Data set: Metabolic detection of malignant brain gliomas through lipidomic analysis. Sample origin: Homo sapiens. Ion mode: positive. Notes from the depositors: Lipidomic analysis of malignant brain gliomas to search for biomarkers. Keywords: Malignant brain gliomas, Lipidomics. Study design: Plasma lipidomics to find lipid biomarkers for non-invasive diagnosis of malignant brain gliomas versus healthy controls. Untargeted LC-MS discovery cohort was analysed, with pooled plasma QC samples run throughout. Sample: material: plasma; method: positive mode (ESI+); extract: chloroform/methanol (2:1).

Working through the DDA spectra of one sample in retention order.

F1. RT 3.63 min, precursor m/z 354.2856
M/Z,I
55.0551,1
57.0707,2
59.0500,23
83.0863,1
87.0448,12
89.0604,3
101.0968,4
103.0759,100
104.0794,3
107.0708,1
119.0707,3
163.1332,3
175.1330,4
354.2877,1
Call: Likely formula C17H36O6 ([M+NH4]+, ion C17H40NO6+). Class: Organooxygen compounds. Estimated probability 0.95.
Assigned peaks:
59.0500 = C3H7O+
87.0448 = C4H7O2+
103.0759 = C5H11O2+
354.2877 = C17H40NO6+ precursor
Possible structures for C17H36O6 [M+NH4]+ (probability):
CCCCOCCOCCOCOCCOCCOCCCC, p=0.42
none of these, p=0.58

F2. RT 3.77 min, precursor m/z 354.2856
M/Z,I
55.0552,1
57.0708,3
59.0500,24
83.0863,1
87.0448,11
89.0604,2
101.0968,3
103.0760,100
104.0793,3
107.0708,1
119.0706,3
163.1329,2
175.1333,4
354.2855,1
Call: Likely formula C17H36O6 ([M+NH4]+, ion C17H40NO6+). Class: Organooxygen compounds. Estimated probability 0.95.
Assigned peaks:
59.0500 = C3H7O+
87.0448 = C4H7O2+
103.0760 = C5H11O2+
175.1333 = C9H19O3+
354.2855 = C17H40NO6+ precursor
Possible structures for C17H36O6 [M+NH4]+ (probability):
CCCCOCCOCCOCOCCOCCOCCCC, p=0.42
none of these, p=0.58

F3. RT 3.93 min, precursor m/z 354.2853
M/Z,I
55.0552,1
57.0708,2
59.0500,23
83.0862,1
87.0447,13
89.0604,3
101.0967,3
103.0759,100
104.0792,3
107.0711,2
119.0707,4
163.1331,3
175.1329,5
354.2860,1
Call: Likely formula C17H36O6 ([M+NH4]+, ion C17H40NO6+). Class: Organooxygen compounds. Estimated probability 0.95.
Assigned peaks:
59.0500 = C3H7O+
87.0447 = C4H7O2+
103.0759 = C5H11O2+
175.1329 = C9H19O3+
354.2860 = C17H40NO6+ precursor
Possible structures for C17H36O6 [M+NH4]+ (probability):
CCCCOCCOCCOCOCCOCCOCCCC, p=0.42
none of these, p=0.58

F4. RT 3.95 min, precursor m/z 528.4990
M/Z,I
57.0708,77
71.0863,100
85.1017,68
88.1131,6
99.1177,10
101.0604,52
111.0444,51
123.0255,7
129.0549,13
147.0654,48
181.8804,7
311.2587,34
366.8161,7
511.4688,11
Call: Likely formula C32H62O4 ([M+NH4]+, ion C32H66NO4+). Class: Fatty Acyls. Estimated probability 0.98.
Assigned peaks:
57.0708 = C4H9+
71.0863 = C5H11+
85.1017 = C6H13+
99.1177 = C7H15+
101.0604 = C5H9O2+
111.0444 = C6H7O2+
129.0549 = C6H9O3+
147.0654 = C6H11O4+
Possible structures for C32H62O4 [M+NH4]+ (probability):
bis(11-methyldodecyl) hexanedioate, CC(C)CCCCCCCCCCOC(=O)CCCCC(=O)OCCCCCCCCCCC(C)C, p=0.23
ditridecyl hexanedioate, CCCCCCCCCCCCCOC(=O)CCCCC(=O)OCCCCCCCCCCCCC, p=0.06
bis(3-butylnonyl) hexanedioate, CCCCCCC(CCCC)CCOC(=O)CCCCC(=O)OCCC(CCCC)CCCCCC, p=0.05
none of these, p=0.66

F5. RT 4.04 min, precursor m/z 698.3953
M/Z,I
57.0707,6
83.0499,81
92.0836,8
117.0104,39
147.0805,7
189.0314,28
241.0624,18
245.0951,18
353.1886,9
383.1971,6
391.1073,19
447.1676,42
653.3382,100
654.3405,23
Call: Not annotated.

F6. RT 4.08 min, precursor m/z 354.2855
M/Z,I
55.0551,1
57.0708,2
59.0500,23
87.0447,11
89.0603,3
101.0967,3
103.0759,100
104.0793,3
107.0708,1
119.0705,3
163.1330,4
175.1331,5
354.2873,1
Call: Likely formula C17H36O6 ([M+NH4]+, ion C17H40NO6+). Class: Organooxygen compounds. Estimated probability 0.95.
Assigned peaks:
59.0500 = C3H7O+
87.0447 = C4H7O2+
103.0759 = C5H11O2+
175.1331 = C9H19O3+
354.2873 = C17H40NO6+ precursor
Possible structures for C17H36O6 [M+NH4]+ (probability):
CCCCOCCOCCOCOCCOCCOCCCC, p=0.42
none of these, p=0.58

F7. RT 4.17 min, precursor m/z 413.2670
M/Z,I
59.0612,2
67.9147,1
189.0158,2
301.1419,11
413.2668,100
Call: Likely formula C24H38O4 ([M+Na]+, ion C24H38NaO4+). Class: Benzene and substituted derivatives. Estimated probability 0.90.
Assigned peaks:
301.1419 = C16H22NaO4+
413.2668 = C24H38NaO4+ precursor
Possible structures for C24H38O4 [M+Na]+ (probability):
Dioctyl Phthalate, CCCCCCCCOC(=O)c1ccccc1C(=O)OCCCCCCCC, p=0.30
Diisooctyl phthalate, CC(C)CCCCCOC(=O)c1ccccc1C(=O)OCCCCCC(C)C, p=0.16
CCCCCCC(C)OC(=O)c1ccccc1C(=O)OC(C)CCCCCC, p=0.03
none of these, p=0.51

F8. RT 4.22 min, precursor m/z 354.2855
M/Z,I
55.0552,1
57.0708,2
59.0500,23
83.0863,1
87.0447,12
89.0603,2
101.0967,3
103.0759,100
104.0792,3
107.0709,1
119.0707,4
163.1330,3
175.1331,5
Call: Likely formula C17H36O6 ([M+NH4]+, ion C17H40NO6+). Class: Organooxygen compounds. Estimated probability 0.95.
Assigned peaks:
59.0500 = C3H7O+
87.0447 = C4H7O2+
103.0759 = C5H11O2+
175.1331 = C9H19O3+
Possible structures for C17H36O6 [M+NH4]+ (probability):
CCCCOCCOCCOCOCCOCCOCCCC, p=0.42
none of these, p=0.58

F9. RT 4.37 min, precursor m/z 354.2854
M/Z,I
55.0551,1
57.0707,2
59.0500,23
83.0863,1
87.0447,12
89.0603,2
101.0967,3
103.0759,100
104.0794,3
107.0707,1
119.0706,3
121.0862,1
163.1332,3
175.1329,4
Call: Likely formula C17H36O6 ([M+NH4]+, ion C17H40NO6+). Class: Organooxygen compounds. Estimated probability 0.95.
Assigned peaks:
59.0500 = C3H7O+
87.0447 = C4H7O2+
103.0759 = C5H11O2+
175.1329 = C9H19O3+
Possible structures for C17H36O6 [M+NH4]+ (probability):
CCCCOCCOCCOCOCCOCCOCCCC, p=0.42
none of these, p=0.58

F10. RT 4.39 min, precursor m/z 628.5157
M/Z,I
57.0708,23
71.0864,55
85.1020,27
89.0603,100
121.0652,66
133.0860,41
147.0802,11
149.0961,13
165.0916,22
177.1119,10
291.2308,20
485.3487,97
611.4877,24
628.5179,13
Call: Likely formula C36H66O7 ([M+NH4]+, ion C36H70NO7+). Estimated probability 0.99.
Assigned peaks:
57.0708 = C4H9+
71.0864 = C5H11+
85.1020 = C6H13+
121.0652 = C8H9O+
149.0961 = C10H13O+
165.0916 = C10H13O2+
485.3487 = C27H49O7+
628.5179 = C36H70NO7+ precursor
Possible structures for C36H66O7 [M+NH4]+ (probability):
CCCCCCCCCOCCOCCOCCOCCOCCOCCOc1ccc(CCCCCCCCC)cc1 (in silico), p=0.09
CCCCCCCCCCCCCCCCCCc1ccc(OCCOCCOCCOCCOCCOCCO)cc1, p=0.07
none of these, p=0.84

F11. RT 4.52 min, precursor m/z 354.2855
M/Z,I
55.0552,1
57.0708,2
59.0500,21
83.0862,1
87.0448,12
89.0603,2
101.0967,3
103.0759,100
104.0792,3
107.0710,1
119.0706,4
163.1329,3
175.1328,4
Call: Likely formula C17H36O6 ([M+NH4]+, ion C17H40NO6+). Class: Organooxygen compounds. Estimated probability 0.95.
Assigned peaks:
59.0500 = C3H7O+
87.0448 = C4H7O2+
103.0759 = C5H11O2+
Possible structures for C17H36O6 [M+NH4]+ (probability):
CCCCOCCOCCOCOCCOCCOCCCC, p=0.42
none of these, p=0.58

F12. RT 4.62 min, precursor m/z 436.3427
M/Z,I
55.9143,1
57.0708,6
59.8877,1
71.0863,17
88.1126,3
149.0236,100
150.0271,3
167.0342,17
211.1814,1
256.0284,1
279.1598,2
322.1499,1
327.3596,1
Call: Likely formula C26H42O4 ([M+NH4]+, ion C26H46NO4+). Class: Benzene and substituted derivatives. Estimated probability 0.95.
Assigned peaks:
57.0708 = C4H9+
71.0863 = C5H11+
149.0236 = C8H5O3+
167.0342 = C8H7O4+
